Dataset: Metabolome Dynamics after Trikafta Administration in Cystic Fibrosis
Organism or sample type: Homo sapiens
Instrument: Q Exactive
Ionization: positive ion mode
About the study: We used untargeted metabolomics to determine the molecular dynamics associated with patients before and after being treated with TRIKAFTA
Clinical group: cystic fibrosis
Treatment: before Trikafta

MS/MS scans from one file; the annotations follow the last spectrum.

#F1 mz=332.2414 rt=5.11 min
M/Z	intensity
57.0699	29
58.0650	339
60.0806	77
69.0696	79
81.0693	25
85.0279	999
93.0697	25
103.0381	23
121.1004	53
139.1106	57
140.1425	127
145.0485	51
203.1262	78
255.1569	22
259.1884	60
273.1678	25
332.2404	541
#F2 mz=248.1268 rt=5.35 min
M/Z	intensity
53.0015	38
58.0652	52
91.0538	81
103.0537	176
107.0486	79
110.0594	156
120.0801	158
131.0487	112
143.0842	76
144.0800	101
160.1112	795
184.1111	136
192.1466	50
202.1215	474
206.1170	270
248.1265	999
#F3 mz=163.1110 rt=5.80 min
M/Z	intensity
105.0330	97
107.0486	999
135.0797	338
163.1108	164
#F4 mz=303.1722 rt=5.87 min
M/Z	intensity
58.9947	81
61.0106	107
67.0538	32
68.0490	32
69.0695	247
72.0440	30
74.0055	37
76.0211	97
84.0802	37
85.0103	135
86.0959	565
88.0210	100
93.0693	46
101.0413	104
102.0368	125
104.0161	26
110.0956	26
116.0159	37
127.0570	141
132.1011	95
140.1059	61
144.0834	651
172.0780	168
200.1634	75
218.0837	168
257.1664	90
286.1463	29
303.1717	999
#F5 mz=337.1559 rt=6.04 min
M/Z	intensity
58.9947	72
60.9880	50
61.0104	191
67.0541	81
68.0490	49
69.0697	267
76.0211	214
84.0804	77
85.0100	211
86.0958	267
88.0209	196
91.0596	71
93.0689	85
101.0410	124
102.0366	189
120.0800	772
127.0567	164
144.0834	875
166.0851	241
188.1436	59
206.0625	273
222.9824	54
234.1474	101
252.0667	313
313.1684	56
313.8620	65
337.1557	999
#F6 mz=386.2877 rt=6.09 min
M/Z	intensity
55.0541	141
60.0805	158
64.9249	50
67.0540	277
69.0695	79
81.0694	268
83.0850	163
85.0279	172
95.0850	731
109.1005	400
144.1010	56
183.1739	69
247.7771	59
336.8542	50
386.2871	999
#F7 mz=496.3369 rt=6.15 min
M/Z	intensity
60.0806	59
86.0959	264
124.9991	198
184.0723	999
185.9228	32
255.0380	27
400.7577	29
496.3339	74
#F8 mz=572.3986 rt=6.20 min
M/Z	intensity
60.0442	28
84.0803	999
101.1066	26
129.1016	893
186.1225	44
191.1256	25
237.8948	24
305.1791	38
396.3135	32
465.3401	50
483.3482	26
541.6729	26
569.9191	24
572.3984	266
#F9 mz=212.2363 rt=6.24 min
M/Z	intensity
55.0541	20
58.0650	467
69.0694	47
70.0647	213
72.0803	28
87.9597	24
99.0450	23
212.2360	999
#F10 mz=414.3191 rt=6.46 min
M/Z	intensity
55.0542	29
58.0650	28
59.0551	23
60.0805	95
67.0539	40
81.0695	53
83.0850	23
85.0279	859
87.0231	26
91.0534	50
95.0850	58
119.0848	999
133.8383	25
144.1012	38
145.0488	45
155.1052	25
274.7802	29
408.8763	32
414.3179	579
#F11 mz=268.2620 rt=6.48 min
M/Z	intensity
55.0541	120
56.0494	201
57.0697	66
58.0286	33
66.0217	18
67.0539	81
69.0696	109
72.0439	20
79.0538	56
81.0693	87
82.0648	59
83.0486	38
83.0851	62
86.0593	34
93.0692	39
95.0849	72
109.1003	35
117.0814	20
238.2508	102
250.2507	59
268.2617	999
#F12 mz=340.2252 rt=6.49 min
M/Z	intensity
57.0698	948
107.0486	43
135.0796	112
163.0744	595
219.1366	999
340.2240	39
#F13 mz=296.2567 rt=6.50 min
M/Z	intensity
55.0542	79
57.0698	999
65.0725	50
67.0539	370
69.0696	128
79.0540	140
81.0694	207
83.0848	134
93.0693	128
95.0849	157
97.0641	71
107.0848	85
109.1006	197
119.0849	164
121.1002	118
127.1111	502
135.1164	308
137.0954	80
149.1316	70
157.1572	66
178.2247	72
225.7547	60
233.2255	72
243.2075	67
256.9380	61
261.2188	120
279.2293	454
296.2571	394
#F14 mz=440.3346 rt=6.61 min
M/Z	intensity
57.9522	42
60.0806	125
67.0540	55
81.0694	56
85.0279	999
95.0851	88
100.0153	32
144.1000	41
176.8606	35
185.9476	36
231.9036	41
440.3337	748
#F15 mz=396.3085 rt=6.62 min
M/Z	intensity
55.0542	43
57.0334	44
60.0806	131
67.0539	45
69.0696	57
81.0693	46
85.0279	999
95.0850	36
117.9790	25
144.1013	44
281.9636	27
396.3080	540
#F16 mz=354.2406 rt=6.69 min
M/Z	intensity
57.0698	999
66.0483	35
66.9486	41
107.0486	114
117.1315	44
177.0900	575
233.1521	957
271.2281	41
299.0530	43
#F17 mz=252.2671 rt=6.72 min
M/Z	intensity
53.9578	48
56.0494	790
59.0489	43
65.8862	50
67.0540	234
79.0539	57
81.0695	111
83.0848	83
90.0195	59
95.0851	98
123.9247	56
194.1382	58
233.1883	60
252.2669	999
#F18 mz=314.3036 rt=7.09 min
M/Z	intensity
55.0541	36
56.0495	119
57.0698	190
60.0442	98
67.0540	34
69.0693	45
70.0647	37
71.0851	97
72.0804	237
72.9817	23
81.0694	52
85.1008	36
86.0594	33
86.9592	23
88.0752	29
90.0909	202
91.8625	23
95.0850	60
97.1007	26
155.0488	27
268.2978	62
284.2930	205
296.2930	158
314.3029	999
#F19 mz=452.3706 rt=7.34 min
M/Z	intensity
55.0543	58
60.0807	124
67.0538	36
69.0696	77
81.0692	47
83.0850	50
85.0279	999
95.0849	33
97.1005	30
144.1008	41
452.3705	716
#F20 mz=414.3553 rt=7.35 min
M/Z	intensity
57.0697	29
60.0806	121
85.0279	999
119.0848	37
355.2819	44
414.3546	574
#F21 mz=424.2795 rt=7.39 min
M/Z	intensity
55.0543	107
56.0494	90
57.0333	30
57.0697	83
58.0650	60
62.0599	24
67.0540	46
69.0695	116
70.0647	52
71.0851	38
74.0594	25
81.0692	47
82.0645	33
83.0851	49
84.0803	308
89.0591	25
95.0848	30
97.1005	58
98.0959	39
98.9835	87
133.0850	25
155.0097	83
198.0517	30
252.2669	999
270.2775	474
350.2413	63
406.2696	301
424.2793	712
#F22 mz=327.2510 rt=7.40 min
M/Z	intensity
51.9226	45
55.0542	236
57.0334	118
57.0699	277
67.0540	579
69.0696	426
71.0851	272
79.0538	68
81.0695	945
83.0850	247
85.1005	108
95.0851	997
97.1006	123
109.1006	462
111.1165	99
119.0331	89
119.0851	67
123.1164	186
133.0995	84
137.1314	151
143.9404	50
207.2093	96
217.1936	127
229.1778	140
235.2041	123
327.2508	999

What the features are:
F1 (332.2414): Level 3: CAR 10:0;O | C17H33NO5 | [M+H]+. The places of the oxygens and of any double bond are not determined.
Assigned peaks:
- 58.0650 = C3H8N+
- 60.0806 = C3H10N+
- 69.0696 = C5H9+
- 85.0279 = C4H5O2+
- 121.1004 = C9H13+
- 139.1106 = C9H15O+ (C8H19NO4 lost)
- 140.1425 = C9H18N+ (C8H16O5 lost)
- 145.0485 = C6H9O4+ (C11H25NO lost)
- 203.1262 = C10H19O4+ (C7H15NO lost)
- 259.1884 = C14H27O4+ (C3H7NO lost)
- 332.2404 = precursor
F2 (248.1268): Ion C14H18NO3+, likely [M+H]+ of C14H17NO3; structure open.
Assigned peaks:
- 53.0015 = C3HO+ (C11H17NO2 lost)
- 58.0652 = C3H8N+ (C11H10O3 lost)
- 91.0538 = C7H7+ (C7H11NO3 lost)
- 103.0537 = C8H7+ (C6H11NO3 lost)
- 107.0486 = C7H7O+ (C7H11NO2 lost)
- 110.0594 = C6H8NO+ (C8H10O2 lost)
- 120.0801 = C8H10N+ (C6H8O3 lost)
- 131.0487 = C9H7O+ (C5H11NO2 lost)
- 143.0842 = C11H11+ (C3H7NO3 lost)
- 144.0800 = C10H10N+ (C4H8O3 lost)
- 160.1112 = C11H14N+ (C3H4O3 lost)
- 184.1111 = C13H14N+ (CH2O2 + H2O lost)
- 202.1215 = C13H16NO+ (CH2O2 lost)
- 206.1170 = C12H16NO2+ (C2H2O lost)
- 248.1265 = precursor
Chance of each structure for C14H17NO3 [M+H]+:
- 2-(4-oxopent-2-en-2-ylamino)-3-phenylpropanoic acid, CC(=O)C=C(C)NC(Cc1ccccc1)C(=O)O (44%)
- other (56%)
F3 (163.1110): Composition C11H15O+; not identified further.
Assigned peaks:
- 105.0330 = C7H5O+ (C4H10 lost)
- 107.0486 = C7H7O+ (C4H8 lost)
- 135.0797 = C9H11O+ (C2H4 lost)
- 163.1108 = precursor
F4 (303.1722): Ion C14H27N2O3S+, likely [M+H]+ of C14H26N2O3S; structure open.
Assigned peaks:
- 58.9947 = C2H3S+
- 61.0106 = C2H5S+
- 67.0538 = C5H7+
- 68.0490 = C4H6N+
- 69.0695 = C5H9+
- 72.0440 = C3H6NO+
- 74.0055 = C2H4NS+
- 76.0211 = C2H6NS+
- 84.0802 = C5H10N+
- 85.0103 = C4H5S+
- 86.0959 = C5H12N+
- 88.0210 = C3H6NS+
- 93.0693 = C7H9+
- 101.0413 = C5H9S+
- 102.0368 = C4H8NS+
- 116.0159 = C4H6NOS+ (C10H21NO2 lost)
- 127.0570 = C7H11S+ (C7H16N2O3 lost)
- 132.1011 = C6H14NO2+ (C8H13NOS lost)
- 140.1059 = C8H14NO+ (C6H13NO2S lost)
- 144.0834 = C7H14NS+ (C7H13NO3 lost)
- 172.0780 = C8H14NOS+ (C6H13NO2 lost)
- 200.1634 = C11H22NO2+ (C3H5NOS lost)
- 218.0837 = C9H16NO3S+ (C5H11N lost)
- 257.1664 = C13H25N2OS+ (CH2O2 lost)
- 286.1463 = C14H24NO3S+ (NH3 lost)
- 303.1717 = precursor
F5 (337.1559): Ion C17H25N2O3S+, likely [M+H]+ of C17H24N2O3S; structure open.
Assigned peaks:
- 58.9947 = C2H3S+
- 61.0104 = C2H5S+
- 67.0541 = C5H7+
- 68.0490 = C4H6N+
- 69.0697 = C5H9+
- 76.0211 = C2H6NS+
- 84.0804 = C5H10N+
- 85.0100 = C4H5S+
- 86.0958 = C5H12N+
- 88.0209 = C3H6NS+
- 93.0689 = C7H9+
- 101.0410 = C5H9S+
- 102.0366 = C4H8NS+
- 120.0800 = C8H10N+
- 127.0567 = C7H11S+
- 144.0834 = C7H14NS+ (C10H11NO3 lost)
- 166.0851 = C9H12NO2+ (C8H13NOS lost)
- 206.0625 = C11H12NOS+ (C6H13NO2 lost)
- 234.1474 = C14H20NO2+ (C3H5NOS lost)
- 252.0667 = C12H14NO3S+ (C5H11N lost)
- 337.1557 = precursor
Chance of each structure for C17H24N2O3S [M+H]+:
- CC(C)CC1NC(C(=O)NC(Cc2ccccc2)C(=O)O)CS1 (in silico) (15%)
- other (85%)
F6 (386.2877): Composition C21H40NO5+; not identified further.
Assigned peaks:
- 55.0541 = C4H7+
- 60.0805 = C3H10N+
- 67.0540 = C5H7+
- 69.0695 = C5H9+
- 81.0694 = C6H9+
- 83.0850 = C6H11+
- 85.0279 = C4H5O2+
- 95.0850 = C7H11+
- 109.1005 = C8H13+
- 144.1010 = C7H14NO2+
- 183.1739 = C12H23O+
- 386.2871 = precursor
F7 (496.3369): Composition C24H51NO7P+; not identified further.
Assigned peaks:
- 60.0806 = C3H10N+
- 86.0959 = C5H12N+
- 124.9991 = C2H6O4P+
- 184.0723 = C5H15NO4P+
- 496.3339 = precursor
F8 (572.3986): Ion C28H54N5O7+, likely [M+H]+ of C28H53N5O7; structure open.
Assigned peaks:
- 84.0803 = C5H10N+
- 129.1016 = C6H13N2O+
- 186.1225 = C8H16N3O2+
- 465.3401 = C25H45N4O4+ (C3H9NO3 lost)
- 572.3984 = precursor
F9 (212.2363): Composition C14H30N+; not identified further.
Assigned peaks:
- 55.0541 = C4H7+ (C10H23N lost)
- 58.0650 = C3H8N+ (C11H22 lost)
- 69.0694 = C5H9+ (C9H21N lost)
- 70.0647 = C4H8N+ (C10H22 lost)
- 72.0803 = C4H10N+ (C10H20 lost)
- 212.2360 = precursor
F10 (414.3191): CAR 16:1;O, C23H43NO5, [M+H]+; acylcarnitine by its class-specific fragments. The places of the oxygens and of any double bond are not determined.
Assigned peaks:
- 60.0805 = C3H10N+
- 81.0695 = C6H9+
- 85.0279 = C4H5O2+
- 91.0534 = C7H7+
- 95.0850 = C7H11+
- 119.0848 = C9H11+
- 145.0488 = C6H9O4+
- 414.3179 = precursor
F11 (268.2620): Composition C17H34NO+; not identified further.
Assigned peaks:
- 55.0541 = C4H7+
- 56.0494 = C3H6N+
- 57.0697 = C4H9+
- 58.0286 = C2H4NO+
- 67.0539 = C5H7+
- 69.0696 = C5H9+ (C12H25NO lost)
- 72.0439 = C3H6NO+ (C14H28 lost)
- 79.0538 = C6H7+ (C11H27NO lost)
- 81.0693 = C6H9+ (C11H25NO lost)
- 82.0648 = C5H8N+ (C12H26O lost)
- 83.0486 = C5H7O+ (C12H27N lost)
- 83.0851 = C6H11+ (C11H23NO lost)
- 86.0593 = C4H8NO+ (C13H26 lost)
- 93.0692 = C7H9+ (C10H25NO lost)
- 95.0849 = C7H11+ (C10H23NO lost)
- 109.1003 = C8H13+ (C9H21NO lost)
- 238.2508 = C16H32N+ (CH2O lost)
- 250.2507 = C17H32N+ (H2O lost)
- 268.2617 = precursor
F12 (340.2252): Composition C22H30NO2+; not identified further.
Assigned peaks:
- 57.0698 = C4H9+
- 107.0486 = C7H7O+
- 135.0796 = C9H11O+
- 163.0744 = C10H11O2+ (C12H19N lost)
- 219.1366 = C14H19O2+ (C8H11N lost)
- 340.2240 = precursor
F13 (296.2567): Composition C18H34NO2+; not identified further.
Assigned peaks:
- 55.0542 = C4H7+
- 57.0698 = C4H9+
- 67.0539 = C5H7+
- 69.0696 = C5H9+
- 79.0540 = C6H7+
- 81.0694 = C6H9+
- 83.0848 = C6H11+
- 93.0693 = C7H9+
- 95.0849 = C7H11+
- 97.0641 = C6H9O+ (C12H25NO lost)
- 107.0848 = C8H11+ (C10H23NO2 lost)
- 109.1006 = C8H13+ (C10H21NO2 lost)
- 119.0849 = C9H11+ (C9H23NO2 lost)
- 121.1002 = C9H13+ (C9H21NO2 lost)
- 127.1111 = C8H15O+ (C10H19NO lost)
- 135.1164 = C10H15+ (C8H19NO2 lost)
- 137.0954 = C9H13O+ (C9H21NO lost)
- 149.1316 = C11H17+ (C7H17NO2 lost)
- 157.1572 = C10H21O+ (C8H13NO lost)
- 233.2255 = C17H29+ (CH5NO2 lost)
- 261.2188 = C18H29O+ (H2O + NH3 lost)
- 279.2293 = C18H31O2+ (NH3 lost)
- 296.2571 = precursor
F14 (440.3346): Fragments are those of a acylcarnitine. Mass fits CAR 18:2;O, C25H45NO5, as [M+H]+.
Assigned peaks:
- 60.0806 = C3H10N+
- 67.0540 = C5H7+
- 81.0694 = C6H9+
- 85.0279 = C4H5O2+
- 95.0851 = C7H11+
- 440.3337 = precursor
F15 (396.3085): Composition C23H42NO4+; not identified further. Class: Fatty Acyls.
Assigned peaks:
- 55.0542 = C4H7+
- 57.0334 = C3H5O+
- 60.0806 = C3H10N+
- 67.0539 = C5H7+
- 69.0696 = C5H9+
- 81.0693 = C6H9+
- 85.0279 = C4H5O2+
- 144.1013 = C7H14NO2+
- 396.3080 = precursor
F16 (354.2406): Composition C23H32NO2+; not identified further.
Assigned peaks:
- 57.0698 = C4H9+
- 107.0486 = C7H7O+
- 177.0900 = C11H13O2+ (C12H19N lost)
- 233.1521 = C15H21O2+ (C8H11N lost)
F17 (252.2671): Composition C17H34N+; not identified further.
Assigned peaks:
- 56.0494 = C3H6N+ (C14H28 lost)
- 67.0540 = C5H7+ (C12H27N lost)
- 79.0539 = C6H7+ (C11H27N lost)
- 81.0695 = C6H9+ (C11H25N lost)
- 83.0848 = C6H11+ (C11H23N lost)
- 95.0851 = C7H11+ (C10H23N lost)
- 252.2669 = precursor
F18 (314.3036): Composition C19H40NO2+; not identified further.
Assigned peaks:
- 55.0541 = C4H7+
- 56.0495 = C3H6N+
- 57.0698 = C4H9+
- 60.0442 = C2H6NO+
- 67.0540 = C5H7+
- 69.0693 = C5H9+
- 70.0647 = C4H8N+
- 71.0851 = C5H11+
- 72.0804 = C4H10N+
- 81.0694 = C6H9+
- 85.1008 = C6H13+
- 86.0594 = C4H8NO+
- 88.0752 = C4H10NO+
- 90.0909 = C4H12NO+
- 95.0850 = C7H11+
- 97.1007 = C7H13+
- 268.2978 = C18H38N+ (CH2O2 lost)
- 284.2930 = C18H38NO+ (CH2O lost)
- 296.2930 = C19H38NO+ (H2O lost)
- 314.3029 = precursor
F19 (452.3706): Composition C27H50NO4+; not identified further.
Assigned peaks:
- 55.0543 = C4H7+
- 60.0807 = C3H10N+
- 69.0696 = C5H9+
- 81.0692 = C6H9+
- 83.0850 = C6H11+
- 85.0279 = C4H5O2+
- 144.1008 = C7H14NO2+
- 452.3705 = precursor
F20 (414.3553): CAR 17:0, C24H47NO4, [M+H]+; acylcarnitine by its class-specific fragments.
Assigned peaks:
- 60.0806 = C3H10N+
- 85.0279 = C4H5O2+
- 355.2819 = C21H39O4+ (C3H9N lost)
- 414.3546 = precursor
F21 (424.2795): Level 3: related to LPE O-16:1, with -CH2 (-14.0157 Da). Formula C20H42NO6P, [M+H]+. Suggests one CH2 fewer (demethylated form or lower homolog). The link is tentative.
Assigned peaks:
- 67.0540 = C5H7+
- 69.0695 = C5H9+
- 70.0647 = C4H8N+
- 71.0851 = C5H11+
- 81.0692 = C6H9+
- 83.0851 = C6H11+
- 84.0803 = C5H10N+
- 89.0591 = C4H9O2+
- 95.0848 = C7H11+
- 97.1005 = C7H13+
- 98.0959 = C6H12N+
- 98.9835 = H4O4P+
- 155.0097 = C3H8O5P+
- 198.0517 = C5H13NO5P+
- 252.2669 = C17H34N+ (C3H9O6P lost)
- 270.2775 = C17H36NO+ (C3H7O5P lost)
- 406.2696 = C20H41NO5P+ (H2O lost)
- 424.2793 = precursor
F22 (327.2510): Composition C19H35O4+; not identified further.
Assigned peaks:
- 55.0542 = C4H7+
- 57.0334 = C3H5O+
- 57.0699 = C4H9+
- 67.0540 = C5H7+
- 69.0696 = C5H9+
- 71.0851 = C5H11+
- 79.0538 = C6H7+
- 81.0695 = C6H9+
- 83.0850 = C6H11+
- 85.1005 = C6H13+
- 95.0851 = C7H11+
- 97.1006 = C7H13+
- 109.1006 = C8H13+
- 111.1165 = C8H15+
- 119.0331 = C4H7O4+
- 119.0851 = C9H11+
- 123.1164 = C9H15+
- 137.1314 = C10H17+ (C9H18O4 lost)
- 207.2093 = C15H27+ (C4H8O4 lost)
- 217.1936 = C16H25+ (C3H10O4 lost)
- 229.1778 = C13H25O3+ (C6H10O lost)
- 235.2041 = C16H27O+ (C3H8O3 lost)
- 327.2508 = precursor
